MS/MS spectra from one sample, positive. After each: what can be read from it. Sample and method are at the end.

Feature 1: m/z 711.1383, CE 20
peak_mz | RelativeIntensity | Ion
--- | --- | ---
134.060 | 47 | 
168.809 | 47 | 
191.032 | 196 | C8H8NaO4+
199.021 | 426 | C6H8NaO6+
257.981 | 80 | 
266.112 | 48 | 
274.093 | 48 | 
310.176 | 47 | 
367.064 | 1000 | C14H16NaO10+
426.311 | 55 | 
495.143 | 46 | 
542.167 | 53 | 
566.709 | 52 | 
640.820 | 50 | 
Interpretation: Ion C28H32NaO20+, likely [2M+Na]+ of C14H16O10; structure open. This ion alone may not settle the call.

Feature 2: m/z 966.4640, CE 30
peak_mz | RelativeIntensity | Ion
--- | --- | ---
129.103 | 329 | C6H13N2O+
138.055 | 298 | C7H8NO2+
144.066 | 134 | C6H10NO3+
168.066 | 113 | C8H10NO3+
180.088 | 114 | 
191.118 | 115 | C11H15N2O+
195.113 | 1000 | C10H15N2O2+
204.087 | 213 | C8H14NO5+
240.135 | 307 | C11H18N3O3+
257.161 | 138 | C11H21N4O3+
289.188 | 331 | C12H25N4O4+
383.193 | 366 | C17H27N4O6+
471.257 | 274 | 
560.305 | 138 | C23H42N7O9+
Interpretation: C39H67N9O19, [M+H]+: (NAG)(NAM)-AqKAA or an isomer (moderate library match). CC(=O)NC1C(OC2C(CO)OC(O)C(NC(C)=O)C2OC(C)C(=O)NC(C)C(=O)NC(CCC(=O)NC(CCCCN)C(=O)NC(C)C(=O)NC(C)C(=O)O)C(N)=O)OC(CO)C(O)C1O. (Organic acids and derivatives / Carboxylic acids and derivatives).

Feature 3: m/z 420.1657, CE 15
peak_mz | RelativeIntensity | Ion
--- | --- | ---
71.086 | 14 | C5H11+
85.101 | 10 | C6H13+
134.060 | 8 | 
149.023 | 14 | C8H5O3+
244.064 | 13 | 
244.096 | 5 | 
244.133 | 95 | C15H18NO2+
376.152 | 23 | C20H24O7+•
420.165 | 1000 | precursor
Interpretation: The ion is best explained as C21H26NO8+.

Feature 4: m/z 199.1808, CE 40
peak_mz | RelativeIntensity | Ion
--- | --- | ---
55.054 | 149 | C4H7+
56.965 | 56 | 
70.065 | 104 | C4H8N+
72.045 | 185 | C3H6NO+
74.097 | 1000 | C4H12N+
83.086 | 148 | C6H11+
100.076 | 228 | C5H10NO+ (loss of C6H13N)
111.075 | 49 | 
121.076 | 68 | 
125.071 | 51 | 
135.092 | 91 | 
140.045 | 46 | 
142.050 | 82 | 
156.992 | 91 | 
Interpretation: Ion C11H23N2O+, likely [M+H]+ of C11H22N2O; structure open. Class: Organic carbonic acids and derivatives.

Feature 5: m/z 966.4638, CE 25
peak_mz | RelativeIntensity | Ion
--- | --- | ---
129.102 | 270 | C6H13N2O+
138.055 | 250 | C7H8NO2+
144.066 | 161 | C6H10NO3+
195.113 | 1000 | C10H15N2O2+
204.087 | 302 | C8H14NO5+
240.135 | 296 | C11H18N3O3+
257.161 | 315 | C11H21N4O3+
289.187 | 526 | C12H25N4O4+
383.193 | 937 | 
400.220 | 302 | 
417.246 | 210 | 
471.257 | 563 | 
543.279 | 159 | C23H39N6O9+
560.304 | 952 | 
Interpretation: Formula C39H67N9O19, ion [M+H]+. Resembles (NAG)(NAM)-AqKAA (CC(=O)NC1C(OC2C(CO)OC(O)C(NC(C)=O)C2OC(C)C(=O)NC(C)C(=O)NC(CCC(=O)NC(CCCCN)C(=O)NC(C)C(=O)NC(C)C(=O)O)C(N)=O)OC(CO)C(O)C1O) but not peak for peak; possibly an isomer. Compound class: Carboxylic acids and derivatives.

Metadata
Organism listed for the study: Homo sapiens
Project: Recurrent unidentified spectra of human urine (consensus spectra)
